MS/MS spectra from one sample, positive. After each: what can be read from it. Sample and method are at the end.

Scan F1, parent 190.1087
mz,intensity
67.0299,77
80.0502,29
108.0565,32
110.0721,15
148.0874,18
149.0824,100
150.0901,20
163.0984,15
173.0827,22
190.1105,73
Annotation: Composition C9H12N5+; not identified further. (p = 0.99). It comes off at 4.8 min.
Peak formulas, by exact mass: 67.0299 = C3H3N2+ (loss of C6H9N3); 80.0502 = C5H6N+ (loss of C4H6N4); 108.0565 = C5H6N3+ (loss of C4H6N2); 110.0721 = C5H8N3+ (loss of C4H4N2); 148.0874 = C8H10N3+ (loss of CH2N2); 149.0824 = C7H9N4+ (loss of C2H3N); 150.0901 = C7H10N4+•; 163.0984 = C8H11N4+ (loss of HCN); 173.0827 = C9H9N4+ (loss of NH3); 190.1105 = C9H12N5+ precursor

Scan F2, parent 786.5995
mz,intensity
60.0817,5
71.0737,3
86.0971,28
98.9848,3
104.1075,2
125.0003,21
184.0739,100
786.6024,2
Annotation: phosphatidylcholine; PC 36:2; C44H84NO8P; [M+H]+. Sum composition; the individual chains are not resolved. It comes off at 4.9 min.
Peak formulas, by exact mass: 60.0817 = C3H10N+; 86.0971 = C5H12N+; 125.0003 = C2H6O4P+; 184.0739 = C5H15NO4P+; 786.6024 = C44H85NO8P+ precursor

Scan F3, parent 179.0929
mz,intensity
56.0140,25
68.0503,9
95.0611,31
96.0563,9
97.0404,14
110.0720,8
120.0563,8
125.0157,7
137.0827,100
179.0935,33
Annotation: Composition C8H11N4O+; not identified further. Likely class: Azoles. (p = 1.00). It comes off at 4.8 min.
Peak formulas, by exact mass: 56.0140 = C2H2NO+ (loss of C6H9N3); 68.0503 = C4H6N+ (loss of C4H5N3O); 95.0611 = C5H7N2+ (loss of C3H4N2O); 96.0563 = C4H6N3+ (loss of C4H5NO); 97.0404 = C4H5N2O+ (loss of C4H6N2); 110.0720 = C5H8N3+ (loss of C3H3NO); 120.0563 = C6H6N3+ (loss of C2H5NO); 137.0827 = C6H9N4+ (loss of C2H2O); 179.0935 = C8H11N4O+ precursor

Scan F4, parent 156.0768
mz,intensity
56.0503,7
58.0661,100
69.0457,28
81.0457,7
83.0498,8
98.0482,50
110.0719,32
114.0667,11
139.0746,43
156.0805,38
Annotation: Likely formula C6H9N3O2 ([M+H]+, ion C6H10N3O2+). (p = 0.73). It comes off at 4.8 min.
Structure candidates for C6H9N3O2 [M+H]+, most likely first: histidine, NC(Cc1c[nH]cn1)C(=O)O: 0.36; not listed: 0.64
Peak formulas, by exact mass: 56.0503 = C3H6N+ (loss of C3H4N2O2); 58.0661 = C3H8N+ (loss of C3H2N2O2); 69.0457 = C3H5N2+ (loss of C3H5NO2); 81.0457 = C4H5N2+ (loss of C2H5NO2); 83.0498 = C5H7O+ (loss of CH3N3O); 110.0719 = C5H8N3+ (loss of CH2O2); 114.0667 = C4H8N3O+ (loss of C2H2O); 139.0746 = C6H9N3O+•

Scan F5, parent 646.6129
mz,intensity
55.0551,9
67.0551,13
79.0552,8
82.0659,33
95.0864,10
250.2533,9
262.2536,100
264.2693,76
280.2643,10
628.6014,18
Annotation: [M+H]+ of Cer 42:3;O2, C42H79NO3 (rule-based lipid annotation). Sum composition; the individual chains are not resolved. It comes off at 4.7 min.
Peak formulas, by exact mass: 55.0551 = C4H7+; 67.0551 = C5H7+; 79.0552 = C6H7+; 82.0659 = C5H8N+; 95.0864 = C7H11+; 250.2533 = C17H32N+; 262.2536 = C18H32N+; 264.2693 = C18H34N+; 280.2643 = C18H34NO+

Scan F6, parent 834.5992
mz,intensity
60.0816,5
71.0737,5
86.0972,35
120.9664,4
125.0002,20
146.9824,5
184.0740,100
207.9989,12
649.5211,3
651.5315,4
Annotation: [M+H]+ of PC 40:6, C48H84NO8P. (p = 0.98). It comes off at 4.7 min.
Peak formulas, by exact mass: 60.0816 = C3H10N+; 86.0972 = C5H12N+; 125.0002 = C2H6O4P+; 184.0740 = C5H15NO4P+

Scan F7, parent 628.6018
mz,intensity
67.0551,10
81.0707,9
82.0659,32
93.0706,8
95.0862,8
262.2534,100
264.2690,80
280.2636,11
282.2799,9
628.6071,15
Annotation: Composition C42H78NO2+; not identified further. (p = 0.99). It comes off at 4.7 min.
Peak formulas, by exact mass: 67.0551 = C5H7+; 81.0707 = C6H9+; 82.0659 = C5H8N+; 93.0706 = C7H9+; 95.0862 = C7H11+; 262.2534 = C18H32N+; 264.2690 = C18H34N+; 282.2799 = C18H36NO+; 628.6071 = C42H78NO2+ precursor

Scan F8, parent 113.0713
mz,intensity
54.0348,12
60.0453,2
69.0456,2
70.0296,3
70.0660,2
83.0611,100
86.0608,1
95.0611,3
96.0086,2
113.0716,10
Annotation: Composition C5H9N2O+; not identified further. (p = 1.00). It comes off at 4.9 min.
Structure candidates for C5H8N2O [M+H]+, most likely first: 2H-pyrimidin-1-ylmethanol, OCN1C=CC=NC1: 0.24; N#CCCN1COC1 (in silico): 0.03; not listed: 0.73
Peak formulas, by exact mass: 54.0348 = C3H4N+ (loss of C2H5NO); 83.0611 = C4H7N2+ (loss of CH2O); 113.0716 = C5H9N2O+ precursor

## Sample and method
Instrument: Q Exactive Plus
Run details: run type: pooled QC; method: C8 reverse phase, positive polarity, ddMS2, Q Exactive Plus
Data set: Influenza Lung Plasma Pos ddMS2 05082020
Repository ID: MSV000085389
